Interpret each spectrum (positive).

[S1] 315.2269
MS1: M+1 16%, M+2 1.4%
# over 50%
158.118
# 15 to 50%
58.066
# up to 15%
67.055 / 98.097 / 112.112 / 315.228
Possibly a dimer, [2M+H]+, monomer C8H15NO2 (ion C16H31N2O4+). Eluted at 583 s. Energy setting: 53.
Fragment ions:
- 315.228: precursor
- 158.118: C8H16NO2+
- 112.112: C7H14N+
- 98.097: C6H12N+
- 67.055: C5H7+
- 58.066: C3H8N+

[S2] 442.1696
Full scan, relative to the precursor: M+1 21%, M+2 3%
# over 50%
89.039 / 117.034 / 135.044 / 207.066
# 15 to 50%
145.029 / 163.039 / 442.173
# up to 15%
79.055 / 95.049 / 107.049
Likely formula C20H28NO10 ([M]+, ion C20H28NO10+). Confidence 0.77. Eluted at 649 s. Energy setting: 53.
Possible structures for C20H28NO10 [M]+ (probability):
- C[N+](C)(C)CCOC(=O)C=Cc1ccc(OC2OC(C(=O)O)C(O)C(O)C2O)c(O)c1 (in silico): 0.14
- C[N+](C)(C)CCOC(=O)C=Cc1ccc(O)c(OC2OC(C(=O)O)C(O)C(O)C2O)c1 (in silico): 0.06
- other: 0.80
Fragment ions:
- 442.173: precursor
- 207.066: C11H11O4+
- 163.039: C9H7O3+
- 145.029: C9H5O2+
- 135.044: C8H7O2+
- 117.034: C8H5O+
- 107.049: C7H7O+
- 95.049: C6H7O+
- 89.039: C7H5+
- 79.055: C6H7+

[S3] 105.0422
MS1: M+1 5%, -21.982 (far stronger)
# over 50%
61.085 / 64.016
The ion is C4H6N2Na+. Another ion of the same compound would help confirm this. Confidence 0.96. Eluted at 850 s. Energy setting: 53.
Fragment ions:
- 64.016: C2H3NNa+

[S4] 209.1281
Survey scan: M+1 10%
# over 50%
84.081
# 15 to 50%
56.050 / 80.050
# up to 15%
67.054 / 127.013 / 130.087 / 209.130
The ion is C11H17N2O2+. Class: Carboxylic acids and derivatives. Confidence 1.00. Eluted at 1008 s. Energy setting: 53.
Fragment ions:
- 209.130: precursor
- 130.087: C6H12NO2+
- 84.081: C5H10N+
- 80.050: C5H6N+
- 67.054: C5H7+
- 56.050: C3H6N+

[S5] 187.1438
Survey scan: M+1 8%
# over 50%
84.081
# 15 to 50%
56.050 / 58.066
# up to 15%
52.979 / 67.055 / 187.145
The ion is C9H19N2O2+. Confidence 0.99. Eluted at 873 s. Energy setting: 53.
Fragment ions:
- 187.145: precursor
- 84.081: C5H10N+
- 67.055: C5H7+
- 58.066: C3H8N+
- 56.050: C3H6N+

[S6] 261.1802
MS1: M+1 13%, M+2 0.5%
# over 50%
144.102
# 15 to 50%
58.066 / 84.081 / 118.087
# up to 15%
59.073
Ion formula probably C12H25N2O4+. Confidence 0.52. Eluted at 600 s. Energy setting: 53.
Fragment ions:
- 144.102: C7H14NO2+
- 118.087: C5H12NO2+
- 84.081: C5H10N+
- 58.066: C3H8N+

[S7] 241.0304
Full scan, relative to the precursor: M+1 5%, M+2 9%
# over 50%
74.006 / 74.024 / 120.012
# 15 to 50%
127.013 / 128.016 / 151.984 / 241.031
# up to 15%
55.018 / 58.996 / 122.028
Formula C6H12N2O4S2, ion [M+H]+. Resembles Cystine (NC(CSSCC(N)C(=O)O)C(=O)O) but not peak for peak; possibly an isomer. Compound class: Organic acids and derivatives > Carboxylic acids and derivatives. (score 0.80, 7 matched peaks). Eluted at 919 s. Energy setting: 53.
Fragment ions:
- 241.031: precursor
- 122.028: C3H8NO2S+
- 120.012: C3H6NO2S+
- 74.024: C2H4NO2+
- 74.006: C2H4NS+
- 58.996: C2H3S+
- 55.018: C3H3O+

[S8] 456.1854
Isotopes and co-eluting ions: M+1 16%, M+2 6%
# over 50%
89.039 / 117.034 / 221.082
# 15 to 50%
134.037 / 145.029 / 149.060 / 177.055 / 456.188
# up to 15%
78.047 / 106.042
Best formula C21H26O10 as [M+NH4]+; not identified further. Eluted at 623 s. Energy setting: 53.
Fragment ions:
- 456.188: precursor
- 221.082: C12H13O4+
- 177.055: C10H9O3+
- 149.060: C9H9O2+
- 145.029: C9H5O2+
- 134.037: C8H6O2+•
- 117.034: C8H5O+
- 89.039: C7H5+
- 78.047: C6H6+•

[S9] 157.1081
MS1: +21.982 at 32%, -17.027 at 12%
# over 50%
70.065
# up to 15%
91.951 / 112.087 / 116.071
The ion is C6H13N4O+. Class: Carboxylic acids and derivatives. Confidence 1.00. Eluted at 992 s. Energy setting: 53.
Possible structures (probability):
- Arginine, NC(N)=NCCCC(N)C(=O)O as [M+H-H2O]+: 0.30
- 1-carbamimidoylpyrrolidine-2-carboxamide, N=C(N)N1CCCC1C(N)=O as [M+H]+: 0.08
- 2-(2-oxopiperidin-3-yl)guanidine, NC(N)=NC1CCCNC1=O as [M+H]+: 0.06
- 3-amino-2-oxopiperidine-1-carboximidamide, N=C(N)N1CCCC(N)C1=O as [M+H]+: 0.05
- other: 0.51
Fragment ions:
- 112.087: C5H10N3+
- 70.065: C4H8N+

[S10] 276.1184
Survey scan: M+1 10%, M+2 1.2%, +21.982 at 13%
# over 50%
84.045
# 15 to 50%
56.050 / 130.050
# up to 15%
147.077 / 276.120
[M+H]+ of C10H17N3O6. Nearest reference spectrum gamma-Glutamylglutamine, NC(=O)CCC(NC(=O)CCC(N)C(=O)O)C(=O)O; the fit is partial, so an isomer is as likely. Belongs to Organic acids and derivatives > Carboxylic acids and derivatives. Eluted at 780 s. Energy setting: 53.
Fragment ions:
- 276.120: precursor
- 147.077: C5H11N2O3+
- 130.050: C5H8NO3+
- 84.045: C4H6NO+

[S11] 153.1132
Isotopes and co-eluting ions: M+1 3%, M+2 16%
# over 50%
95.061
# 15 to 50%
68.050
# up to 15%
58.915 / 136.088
The ion is C7H13N4+. Confidence 1.00. Eluted at 1044 s. Energy setting: 53.
Fragment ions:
- 136.088: C7H10N3+
- 95.061: C5H7N2+
- 68.050: C4H6N+

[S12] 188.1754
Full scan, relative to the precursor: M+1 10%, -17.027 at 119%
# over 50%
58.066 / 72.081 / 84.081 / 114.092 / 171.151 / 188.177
Likely formula C9H21N3O ([M+H]+, ion C9H22N3O+). Class: Carboximidic acids and derivatives. Confidence 1.00. Eluted at 1181 s. Energy setting: 53.
Fragment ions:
- 188.177: precursor
- 171.151: C9H19N2O+
- 114.092: C6H12NO+
- 84.081: C5H10N+
- 72.081: C4H10N+
- 58.066: C3H8N+

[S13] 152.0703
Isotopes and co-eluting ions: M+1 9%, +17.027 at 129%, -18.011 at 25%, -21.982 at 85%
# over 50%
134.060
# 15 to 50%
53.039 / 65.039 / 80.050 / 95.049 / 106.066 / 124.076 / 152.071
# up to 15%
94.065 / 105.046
The ion is C8H10NO2+. Confidence 1.00. Eluted at 797 s. Energy setting: 53.
Fragment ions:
- 152.071: precursor
- 134.060: C8H8NO+
- 124.076: C7H10NO+
- 106.066: C7H8N+
- 95.049: C6H7O+
- 94.065: C6H8N+
- 80.050: C5H6N+
- 65.039: C5H5+
- 53.039: C4H5+

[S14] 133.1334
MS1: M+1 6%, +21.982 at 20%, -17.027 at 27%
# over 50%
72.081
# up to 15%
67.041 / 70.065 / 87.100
Likely formula C6H16N2O ([M+H]+, ion C6H17N2O+). Confidence 0.91. Eluted at 867 s. Energy setting: 53.
Fragment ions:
- 72.081: C4H10N+
- 70.065: C4H8N+

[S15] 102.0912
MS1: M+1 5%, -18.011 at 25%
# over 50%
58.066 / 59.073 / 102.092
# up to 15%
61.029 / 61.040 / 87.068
The ion is C5H12NO+. Class: Organonitrogen compounds. May be an in-source fragment. Confidence 0.97. Eluted at 656 s. Energy setting: 53.
Fragment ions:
- 102.092: precursor
- 58.066: C3H8N+

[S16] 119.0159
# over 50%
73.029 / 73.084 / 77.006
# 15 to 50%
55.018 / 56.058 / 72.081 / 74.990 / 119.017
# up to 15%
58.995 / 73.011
The ion is C4H7O2S+. Another ion of the same compound would help confirm this. Confidence 0.93. Eluted at 584 s. Energy setting: 53.
Fragment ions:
- 119.017: precursor
- 77.006: C2H5OS+
- 74.990: C2H3OS+
- 73.029: C3H5O2+
- 73.011: C3H5S+
- 58.995: C2H3S+
- 55.018: C3H3O+

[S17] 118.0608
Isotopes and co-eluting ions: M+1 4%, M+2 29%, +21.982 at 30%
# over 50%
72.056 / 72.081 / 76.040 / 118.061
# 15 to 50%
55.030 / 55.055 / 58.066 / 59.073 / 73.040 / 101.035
Likely formula C3H7N3O2 ([M+H]+, ion C3H8N3O2+). Class: Carboxylic acids and derivatives. Confidence 0.98. Eluted at 701 s. Energy setting: 53.
Fragment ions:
- 118.061: precursor
- 101.035: C3H5N2O2+
- 76.040: C2H6NO2+
- 73.040: C2H5N2O+
- 55.030: C2H3N2+

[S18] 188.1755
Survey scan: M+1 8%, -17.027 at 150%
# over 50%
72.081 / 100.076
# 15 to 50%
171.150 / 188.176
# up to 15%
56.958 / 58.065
Likely formula C9H21N3O ([M+H]+, ion C9H22N3O+). Class: Carboximidic acids and derivatives. Confidence 0.99. Eluted at 1150 s. Energy setting: 53.
Possible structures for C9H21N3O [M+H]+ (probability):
- N1-Acetylspermidine, CC(=O)NCCCNCCCCN: 0.30
- other: 0.70
Fragment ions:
- 188.176: precursor
- 171.150: C9H19N2O+
- 100.076: C5H10NO+
- 72.081: C4H10N+
- 58.065: C3H8N+

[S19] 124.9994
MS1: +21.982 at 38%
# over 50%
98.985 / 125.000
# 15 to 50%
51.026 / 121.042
The ion is C2H6O4P+. May be an in-source fragment. Confidence 0.92. Eluted at 836 s. Energy setting: 53.
Fragment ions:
- 125.000: precursor
- 98.985: H4O4P+

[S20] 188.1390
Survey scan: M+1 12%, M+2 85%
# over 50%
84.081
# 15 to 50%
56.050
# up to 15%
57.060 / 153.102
Likely formula C8H17N3O2 ([M+H]+, ion C8H18N3O2+). Class: Carboxylic acids and derivatives. Confidence 0.90. Eluted at 959 s. Energy setting: 53.
Possible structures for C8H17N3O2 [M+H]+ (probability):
- NIL, CC(=N)NCCCCC(N)C(=O)O: 0.48
- other: 0.52
Fragment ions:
- 153.102: C8H13N2O+
- 84.081: C5H10N+
- 56.050: C3H6N+

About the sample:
Source: Rattus norvegicus
Acquired on: Thermo Q Exactive Orbitrap
Time: 3 weeks treatment
Material: serum
Treatment: vehicle (saline)
Health: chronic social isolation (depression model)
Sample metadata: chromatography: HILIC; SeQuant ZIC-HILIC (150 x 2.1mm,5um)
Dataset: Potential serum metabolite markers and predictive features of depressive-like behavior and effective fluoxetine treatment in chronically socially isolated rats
